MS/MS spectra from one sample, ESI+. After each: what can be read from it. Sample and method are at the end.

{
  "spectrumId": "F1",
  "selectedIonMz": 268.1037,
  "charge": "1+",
  "data": {"76.041": 13, "119.037": [15, "C7H5NO+•"], "132.948": 11, "133.044": 10, "136.063": [97, "C7H8N2O+•"], "137.047": [100, "C7H7NO2+•"], "138.042": [10, "C6H6N2O2+•"], "165.015": 10, "172.942": 10, "175.027": 11, "190.954": 10, "193.003": 15, "239.013": 11, "268.107": [25, "C10H14N5O4+ (precursor)"]}
}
Likely formula C10H13N5O4 ([M+H]+, ion C10H14N5O4+). Likely class: Purine nucleosides. tR 0.7 min.
Structure candidates for C10H13N5O4 [M+H]+, most likely first: Adenosine, Nc1ncnc2c1ncn2C1OC(CO)C(O)C1O 0.35; 2-(hydroxymethyl)-5-(2-imino-1H-purin-9-yl)oxolane-3,4-diol, N=c1nc2c(c[nH]1)ncn2C1OC(CO)C(O)C1O 0.04; other 0.61

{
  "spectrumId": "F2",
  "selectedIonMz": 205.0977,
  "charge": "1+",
  "data": {"115.056": 2, "118.066": [16, "C8H8N+ (loss of C3H5NO2)"], "130.067": 4, "132.081": [6, "C9H10N+ (loss of C2H3NO2)"], "143.071": 4, "144.082": 8, "145.088": 3, "146.061": [48, "C9H8NO+ (loss of C2H5NO)"], "147.065": 4, "159.093": 18, "170.061": [7, "C11H8NO+ (loss of H2O + NH3)"], "188.073": 100, "189.077": 10, "205.096": [9, "C11H13N2O2+ (precursor)"]}
}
[M+H]+ of Tryptophan (C11H12N2O2); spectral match. NC(Cc1c[nH]c2ccccc12)C(=O)O The spectrum does not separate it from O=C(O)CNCc1c[nH]c2ccccc12. Compound class: Organoheterocyclic compounds > Indoles and derivatives. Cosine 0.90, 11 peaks. tR 2.8 min.

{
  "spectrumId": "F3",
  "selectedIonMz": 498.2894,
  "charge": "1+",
  "data": {"107.089": 8, "119.085": [10, "C9H11+"], "126.021": 25, "155.086": [9, "C12H11+"], "173.135": [11, "C10H21S+"], "199.150": 22, "227.148": 10, "319.245": [14, "C21H35S+ (loss of C5H9NO6)"], "337.250": 22, "462.268": [100, "C26H40NO4S+ (loss of 2 H2O)"], "463.266": 29, "464.264": 11, "469.026": 9, "480.277": [16, "C26H42NO5S+ (loss of H2O)"]}
}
The ion is C26H44NO6S+. Likely class: Steroids and steroid derivatives. tR 5.7 min.

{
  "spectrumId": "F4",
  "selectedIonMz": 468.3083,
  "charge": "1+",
  "data": {"80.948": 2, "86.096": [3, "C5H12N+"], "104.108": 23, "125.001": 11, "166.065": [4, "C12H8N+"], "184.074": [58, "C5H15NO4P+"], "185.083": 3, "186.077": 2, "195.034": 2, "285.246": [7, "C20H31N+•"], "336.183": 1, "391.222": 2, "450.297": [5, "C22H45NO6P+ (loss of H2O)"], "468.310": [100, "C22H47NO7P+ (precursor)"]}
}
Level 3: LPC 14:0 | C22H46NO7P | [M+H]+. tR 7.6 min.

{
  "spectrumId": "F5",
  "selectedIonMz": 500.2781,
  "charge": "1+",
  "data": {"116.964": 11, "117.992": 11, "133.101": [13, "C10H13+"], "178.129": 12, "183.000": 12, "197.028": 11, "202.168": 12, "279.145": 20, "285.222": [22, "C20H29O+"], "359.260": 100, "368.955": 11, "455.224": 11, "498.281": 12, "500.272": [59, "C25H43NO7P+ (precursor)"]}
}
Lipid: LPE 20:5 (C25H42NO7P, [M+H]+). The chain is known only by its carbons and double bonds. tR 7.7 min.

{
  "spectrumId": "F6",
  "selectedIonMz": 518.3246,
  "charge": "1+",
  "data": {"104.108": 33, "125.001": [13, "C2H6O4P+"], "169.016": 7, "184.074": [83, "C5H15NO4P+"], "185.078": 19, "195.021": [7, "C9H8O3P+"], "249.104": 7, "271.114": 8, "319.817": 8, "349.086": 9, "445.547": 10, "449.733": 8, "451.021": 8, "518.325": [100, "C26H49NO7P+ (precursor)"]}
}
Fragments are those of a lysophosphatidylcholine. Mass fits LPC 18:3, C26H48NO7P, as [M+H]+. The chain is known only by its carbons and double bonds. tR 7.8 min.

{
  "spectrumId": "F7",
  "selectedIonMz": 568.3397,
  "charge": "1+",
  "data": {"86.098": 3, "125.001": [6, "C2H6O4P+"], "184.075": [100, "C12H10NO+"], "185.077": 4, "568.338": [40, "C30H51NO7P+ (precursor)"]}
}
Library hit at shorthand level: LPC 22:6 | C30H50NO7P | [M+H]+. Double-bond position and branching are not determined. (lysophosphatidylcholine). tR 8.0 min.

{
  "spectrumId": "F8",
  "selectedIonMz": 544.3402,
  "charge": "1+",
  "data": {"86.099": 10, "104.106": [12, "C5H14NO+"], "125.002": 8, "183.064": [7, "C9H11O4+"], "184.073": [100, "C5H15NO4P+"], "185.076": 7, "361.275": [6, "C23H37O3+ (loss of C5H14NO4P)"], "475.185": 5, "483.252": 7, "505.234": 8, "507.511": 7, "508.003": 8, "542.314": 9, "544.347": 40}
}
LPC 20:4, C28H50NO7P, [M+H]+; lysophosphatidylcholine by its class-specific fragments. Double-bond position and branching are not determined. tR 8.1 min.

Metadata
Organism: Mus musculus
Mass spectrometer: maXis 4G
Preparation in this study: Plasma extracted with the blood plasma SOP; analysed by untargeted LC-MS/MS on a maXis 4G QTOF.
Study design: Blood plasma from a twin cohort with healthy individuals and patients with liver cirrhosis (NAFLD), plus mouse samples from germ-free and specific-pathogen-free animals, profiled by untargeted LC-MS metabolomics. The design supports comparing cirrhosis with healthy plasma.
Group: germ-free mouse
Data set: Nobel twin study blood plasma
